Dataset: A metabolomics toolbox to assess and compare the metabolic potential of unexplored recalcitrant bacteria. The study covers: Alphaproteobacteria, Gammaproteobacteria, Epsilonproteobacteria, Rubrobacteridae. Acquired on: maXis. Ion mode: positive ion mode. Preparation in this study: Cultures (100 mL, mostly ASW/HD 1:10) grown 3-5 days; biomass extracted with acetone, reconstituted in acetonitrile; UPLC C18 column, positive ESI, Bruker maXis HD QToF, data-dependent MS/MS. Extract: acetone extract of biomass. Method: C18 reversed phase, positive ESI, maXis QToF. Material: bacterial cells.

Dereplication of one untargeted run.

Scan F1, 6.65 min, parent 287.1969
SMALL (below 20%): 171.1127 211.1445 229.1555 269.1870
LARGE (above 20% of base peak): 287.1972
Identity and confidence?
C14H27N2O4+; most likely C14H26N2O4 as [M+H]+. No structure assigned. Estimated probability 0.91.
Peak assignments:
287.1972 C14H27N2O4+ precursor
269.1870 C14H25N2O3+ (H2O lost)
229.1555 C11H21N2O3+ (C3H6O lost)
211.1445 C11H19N2O2+ (C3H8O2 lost)
171.1127 C8H15N2O2+

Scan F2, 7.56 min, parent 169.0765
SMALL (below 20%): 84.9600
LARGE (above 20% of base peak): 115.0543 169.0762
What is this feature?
C11H9N2+; most likely C11H8N2 as [M+H]+. No structure assigned. Estimated probability 0.98.
Chance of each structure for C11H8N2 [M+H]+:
Norharman, c1ccc2c(c1)[nH]c1cnccc12, p=0.11
none of these, p=0.89
Peak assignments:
169.0762 C11H9N2+ precursor
115.0543 C9H7+ (C2H2N2 lost)

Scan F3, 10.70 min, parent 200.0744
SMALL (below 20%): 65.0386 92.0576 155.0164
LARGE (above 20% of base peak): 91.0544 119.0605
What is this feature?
The ion is C9H14NO2S+. Estimated probability 1.00.
Peak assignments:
155.0164 C7H7O2S+ (C2H7N lost)
91.0544 C7H7+
65.0386 C5H5+

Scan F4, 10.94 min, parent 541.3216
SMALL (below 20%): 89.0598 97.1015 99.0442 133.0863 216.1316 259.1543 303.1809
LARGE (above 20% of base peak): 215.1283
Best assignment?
C25H49O12+; most likely C25H48O12 as [M+H]+. No structure assigned. Estimated probability 0.96.
Chance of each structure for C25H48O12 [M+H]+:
O=C(CCCCCCCC(=O)OCCOCCOCCOCCO)OCCOCCOCCOCCO (in silico), p=0.09
O=C(O)CCCCCCCC(=O)OCCOCCOCCOCCOCCOCCOCCOCCO (in silico), p=0.07
none of these, p=0.84
Peak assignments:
303.1809 C15H27O6+
259.1543 C13H23O5+
215.1283 C11H19O4+
133.0863 C6H13O3+
99.0442 C5H7O2+
97.1015 C7H13+
89.0598 C4H9O2+

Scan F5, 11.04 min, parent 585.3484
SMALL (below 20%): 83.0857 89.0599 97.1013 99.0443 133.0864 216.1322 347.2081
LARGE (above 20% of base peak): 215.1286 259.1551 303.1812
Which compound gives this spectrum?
C27H53O13+; most likely C27H52O13 as [M+H]+. No structure assigned. Estimated probability 0.94.
Chance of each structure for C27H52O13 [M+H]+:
O=C(O)CCCCCCCC(=O)OCCOCCOCCOCCOCCOCCOCCOCCOCCO (in silico), p=0.09
O=C(CCCCCCCC(=O)OCCOCCOCCOCCOCCO)OCCOCCOCCOCCO (in silico), p=0.08
none of these, p=0.83
Peak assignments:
347.2081 C17H31O7+
303.1812 C15H27O6+
259.1551 C13H23O5+
215.1286 C11H19O4+
133.0864 C6H13O3+
99.0443 C5H7O2+
97.1013 C7H13+
89.0599 C4H9O2+
83.0857 C6H11+

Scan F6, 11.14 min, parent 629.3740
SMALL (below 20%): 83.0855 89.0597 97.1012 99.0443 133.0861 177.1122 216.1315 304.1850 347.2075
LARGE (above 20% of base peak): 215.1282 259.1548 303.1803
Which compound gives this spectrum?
C29H57O14+; most likely C29H56O14 as [M+H]+. No structure assigned. Estimated probability 0.95.
Chance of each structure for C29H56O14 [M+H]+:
O=C(O)CCCCCCCC(=O)OCCOCCOCCOCCOCCOCCOCCOCCOCCOCCO (in silico), p=0.14
O=C(CCCCCCCC(=O)OCCOCCOCCOCCOCCO)OCCOCCOCCOCCOCCO (in silico), p=0.03
O=C(CCCCCCCC(=O)OCCOCCOCCOCCOCCOCCO)OCCOCCOCCOCCO (in silico), p=0.03
none of these, p=0.80
Peak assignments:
347.2075 C17H31O7+
303.1803 C15H27O6+
259.1548 C13H23O5+
215.1282 C11H19O4+
177.1122 C8H17O4+
133.0861 C6H13O3+
99.0443 C5H7O2+
97.1012 C7H13+
89.0597 C4H9O2+
83.0855 C6H11+

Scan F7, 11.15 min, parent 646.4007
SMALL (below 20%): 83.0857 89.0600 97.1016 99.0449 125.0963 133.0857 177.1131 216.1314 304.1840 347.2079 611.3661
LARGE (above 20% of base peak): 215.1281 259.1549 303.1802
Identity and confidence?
C29H60NO14+; most likely C29H56O14 as [M+NH4]+. No structure assigned. Estimated probability 0.98.
Chance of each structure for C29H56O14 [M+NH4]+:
O=C(O)CCCCCCCC(=O)OCCOCCOCCOCCOCCOCCOCCOCCOCCOCCO (in silico), p=0.16
none of these, p=0.84
Peak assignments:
611.3661 C29H55O13+ (H2O + NH3 lost)
347.2079 C17H31O7+
303.1802 C15H27O6+
259.1549 C13H23O5+
215.1281 C11H19O4+
177.1131 C8H17O4+
133.0857 C6H13O3+
125.0963 C8H13O+
99.0449 C5H7O2+
97.1016 C7H13+
89.0600 C4H9O2+
83.0857 C6H11+

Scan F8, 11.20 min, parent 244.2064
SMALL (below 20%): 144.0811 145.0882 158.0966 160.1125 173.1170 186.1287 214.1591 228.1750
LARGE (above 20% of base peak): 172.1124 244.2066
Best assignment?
The ion is C17H26N+. Estimated probability 0.99.
Peak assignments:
244.2066 C17H26N+ precursor
228.1750 C16H22N+ (CH4 lost)
214.1591 C15H20N+ (C2H6 lost)
186.1287 C13H16N+ (C4H10 lost)
172.1124 C12H14N+ (C5H12 lost)
160.1125 C11H14N+ (C6H12 lost)
158.0966 C11H12N+ (C6H14 lost)
144.0811 C10H10N+

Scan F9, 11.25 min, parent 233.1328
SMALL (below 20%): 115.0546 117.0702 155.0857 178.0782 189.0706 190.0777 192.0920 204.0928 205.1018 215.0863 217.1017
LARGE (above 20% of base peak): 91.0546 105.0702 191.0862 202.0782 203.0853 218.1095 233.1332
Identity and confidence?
The ion is C18H17+. Estimated probability 1.00.
Peak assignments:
233.1332 C18H17+ precursor
218.1095 C17H14+•
217.1017 C17H13+ (CH4 lost)
205.1018 C16H13+ (C2H4 lost)
204.0928 C16H12+•
203.0853 C16H11+ (C2H6 lost)
191.0862 C15H11+ (C3H6 lost)
190.0777 C15H10+•
189.0706 C15H9+ (C3H8 lost)
178.0782 C14H10+•
155.0857 C12H11+ (C6H6 lost)
117.0702 C9H9+
115.0546 C9H7+
105.0702 C8H9+
91.0546 C7H7+

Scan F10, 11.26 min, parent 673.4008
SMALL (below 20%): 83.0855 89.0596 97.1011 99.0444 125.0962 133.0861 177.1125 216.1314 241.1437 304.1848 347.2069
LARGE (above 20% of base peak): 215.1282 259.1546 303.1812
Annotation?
The ion is C31H61O15+. Estimated probability 0.97.
Peak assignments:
347.2069 C17H31O7+
303.1812 C15H27O6+
259.1546 C13H23O5+
241.1437 C13H21O4+
215.1282 C11H19O4+
177.1125 C8H17O4+
133.0861 C6H13O3+
125.0962 C8H13O+
99.0444 C5H7O2+
97.1011 C7H13+
89.0596 C4H9O2+
83.0855 C6H11+

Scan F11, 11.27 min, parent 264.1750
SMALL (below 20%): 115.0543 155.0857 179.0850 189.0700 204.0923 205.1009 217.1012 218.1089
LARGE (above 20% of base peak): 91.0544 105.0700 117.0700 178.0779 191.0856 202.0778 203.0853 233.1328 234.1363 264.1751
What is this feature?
The ion is C19H22N+. Estimated probability 1.00.
Peak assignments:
264.1751 C19H22N+ precursor
233.1328 C18H17+ (CH5N lost)
218.1089 C17H14+•
205.1009 C16H13+ (C3H9N lost)
191.0856 C15H11+ (C4H11N lost)
179.0850 C14H11+ (C5H11N lost)
178.0779 C14H10+•
155.0857 C12H11+
117.0700 C9H9+
115.0543 C9H7+
105.0700 C8H9+
91.0544 C7H7+

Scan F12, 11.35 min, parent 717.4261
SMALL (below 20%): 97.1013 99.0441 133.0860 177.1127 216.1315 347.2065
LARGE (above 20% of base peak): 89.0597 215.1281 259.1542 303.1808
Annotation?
The ion is C33H65O16+. Estimated probability 0.96.
Peak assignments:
347.2065 C17H31O7+
303.1808 C15H27O6+
259.1542 C13H23O5+
215.1281 C11H19O4+
177.1127 C8H17O4+
133.0860 C6H13O3+
99.0441 C5H7O2+
97.1013 C7H13+
89.0597 C4H9O2+

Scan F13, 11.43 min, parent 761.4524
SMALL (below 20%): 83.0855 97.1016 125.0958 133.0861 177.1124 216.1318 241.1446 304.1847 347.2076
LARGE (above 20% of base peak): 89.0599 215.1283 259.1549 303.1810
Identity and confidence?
The ion is C35H69O17+. Estimated probability 0.94.
Peak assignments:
347.2076 C17H31O7+
303.1810 C15H27O6+
259.1549 C13H23O5+
241.1446 C13H21O4+
215.1283 C11H19O4+
177.1124 C8H17O4+
133.0861 C6H13O3+
125.0958 C8H13O+
97.1016 C7H13+
89.0599 C4H9O2+
83.0855 C6H11+

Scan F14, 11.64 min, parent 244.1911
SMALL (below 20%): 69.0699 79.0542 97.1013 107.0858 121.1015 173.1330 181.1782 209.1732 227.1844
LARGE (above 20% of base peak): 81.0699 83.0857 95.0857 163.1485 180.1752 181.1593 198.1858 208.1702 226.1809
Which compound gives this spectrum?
The ion is C13H26NO3+. Estimated probability 1.00.
Peak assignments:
226.1809 C13H24NO2+ (H2O lost)
208.1702 C13H22NO+ (2 H2O lost)
198.1858 C12H24NO+ (CH2O2 lost)
181.1593 C12H21O+ (CH5NO2 lost)
180.1752 C12H22N+ (CH2O2 + H2O lost)
173.1330 C13H17+ (H9NO3 lost)
163.1485 C12H19+ (CH7NO3 lost)
121.1015 C9H13+
107.0858 C8H11+
97.1013 C7H13+
95.0857 C7H11+
83.0857 C6H11+
81.0699 C6H9+
79.0542 C6H7+
69.0699 C5H9+

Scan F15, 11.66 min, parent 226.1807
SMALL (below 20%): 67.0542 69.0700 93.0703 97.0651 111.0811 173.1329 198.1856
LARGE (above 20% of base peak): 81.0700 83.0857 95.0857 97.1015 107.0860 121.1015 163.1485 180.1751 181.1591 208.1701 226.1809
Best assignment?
Level 3: related to the [M+H-H2O]+ ion of Brassylic acid, O=C(O)CCCCCCCCCCCC(=O)O, with +HN -O (-0.9840 Da). Ion formula C13H24NO2+. Reads as O replaced by NH (such as acid to amide). The formula is firmer than the structure. Co-elutes with F14, which gives this ion as a fragment: possibly formed in the source.
Peak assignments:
226.1809 C13H24NO2+ precursor
208.1701 C13H22NO+ (H2O lost)
181.1591 C12H21O+ (CH3NO lost)
180.1751 C12H22N+ (CH2O2 lost)
173.1329 C13H17+ (2 H2O + NH3 lost)
163.1485 C12H19+ (CH5NO2 lost)
121.1015 C9H13+
111.0811 C7H11O+
107.0860 C8H11+
97.1015 C7H13+
97.0651 C6H9O+
95.0857 C7H11+
93.0703 C7H9+
83.0857 C6H11+
81.0700 C6H9+

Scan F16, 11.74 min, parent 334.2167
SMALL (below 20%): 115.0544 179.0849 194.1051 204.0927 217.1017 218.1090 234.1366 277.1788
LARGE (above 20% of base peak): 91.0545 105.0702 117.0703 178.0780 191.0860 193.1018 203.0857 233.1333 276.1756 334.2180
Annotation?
C23H28NO+; most likely C23H27NO as [M+H]+. No structure assigned. Estimated probability 0.95.
Chance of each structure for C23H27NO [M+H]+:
CC(=O)CCN(C)CCC=C1c2ccccc2CCc2ccccc21 (in silico), p=0.10
none of these, p=0.90
Peak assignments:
334.2180 C23H28NO+ precursor
276.1756 C20H22N+ (C3H6O lost)
233.1333 C18H17+
218.1090 C17H14+•
217.1017 C17H13+
204.0927 C16H12+•
203.0857 C16H11+
193.1018 C15H13+
191.0860 C15H11+
179.0849 C14H11+
178.0780 C14H10+•
117.0703 C9H9+
115.0544 C9H7+
105.0702 C8H9+
91.0545 C7H7+

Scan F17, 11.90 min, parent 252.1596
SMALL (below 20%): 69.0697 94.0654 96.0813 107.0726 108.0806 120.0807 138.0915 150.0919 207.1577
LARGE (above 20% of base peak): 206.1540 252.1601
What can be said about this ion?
C14H22NO3+; most likely C14H21NO3 as [M+H]+. No structure assigned. Estimated probability 0.99.
Peak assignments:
252.1601 C14H22NO3+ precursor
206.1540 C13H20NO+ (CH2O2 lost)
150.0919 C9H12NO+
138.0915 C8H12NO+
120.0807 C8H10N+
108.0806 C7H10N+
96.0813 C6H10N+
94.0654 C6H8N+
69.0697 C5H9+

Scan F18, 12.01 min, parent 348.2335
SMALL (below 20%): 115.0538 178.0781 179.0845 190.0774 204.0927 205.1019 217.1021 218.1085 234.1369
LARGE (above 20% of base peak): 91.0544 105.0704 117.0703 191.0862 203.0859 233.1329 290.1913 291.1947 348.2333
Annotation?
C24H30NO+; most likely C24H29NO as [M+H]+. No structure assigned. Class: Dibenzocycloheptenes. Estimated probability 0.91.
Peak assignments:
348.2333 C24H30NO+ precursor
290.1913 C21H24N+ (C3H6O lost)
233.1329 C18H17+
217.1021 C17H13+
205.1019 C16H13+
204.0927 C16H12+•
203.0859 C16H11+
191.0862 C15H11+
178.0781 C14H10+•
117.0703 C9H9+
115.0538 C9H7+
105.0704 C8H9+
91.0544 C7H7+

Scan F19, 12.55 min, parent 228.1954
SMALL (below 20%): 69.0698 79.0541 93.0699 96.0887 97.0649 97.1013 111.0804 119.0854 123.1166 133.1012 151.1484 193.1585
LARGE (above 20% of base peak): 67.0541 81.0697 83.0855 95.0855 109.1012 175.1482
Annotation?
The ion is C13H26NO2+. Estimated probability 1.00.
Peak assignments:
193.1585 C13H21O+ (H2O + NH3 lost)
175.1482 C13H19+ (2 H2O + NH3 lost)
151.1484 C11H19+ (C2H7NO2 lost)
133.1012 C10H13+ (C3H13NO2 lost)
123.1166 C9H15+
119.0854 C9H11+
111.0804 C7H11O+
109.1012 C8H13+
97.1013 C7H13+
97.0649 C6H9O+
95.0855 C7H11+
93.0699 C7H9+
83.0855 C6H11+
81.0697 C6H9+
79.0541 C6H7+
69.0698 C5H9+
67.0541 C5H7+

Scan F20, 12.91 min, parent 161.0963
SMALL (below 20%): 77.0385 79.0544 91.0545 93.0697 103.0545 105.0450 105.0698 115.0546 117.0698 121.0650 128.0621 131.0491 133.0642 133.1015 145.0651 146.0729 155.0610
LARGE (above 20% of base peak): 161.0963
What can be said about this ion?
The ion is C11H13O+. Estimated probability 1.00.
Peak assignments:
161.0963 C11H13O+ precursor
146.0729 C10H10O+•
145.0651 C10H9O+ (CH4 lost)
133.1015 C10H13+ (CO lost)
133.0642 C9H9O+ (C2H4 lost)
131.0491 C9H7O+ (C2H6 lost)
128.0621 C10H8+•
121.0650 C8H9O+ (C3H4 lost)
117.0698 C9H9+ (C2H4O lost)
115.0546 C9H7+ (C2H6O lost)
105.0698 C8H9+ (C3H4O lost)
103.0545 C8H7+ (C3H6O lost)
93.0697 C7H9+ (C4H4O lost)
91.0545 C7H7+ (C4H6O lost)
79.0544 C6H7+ (C5H6O lost)
77.0385 C6H5+ (C5H8O lost)
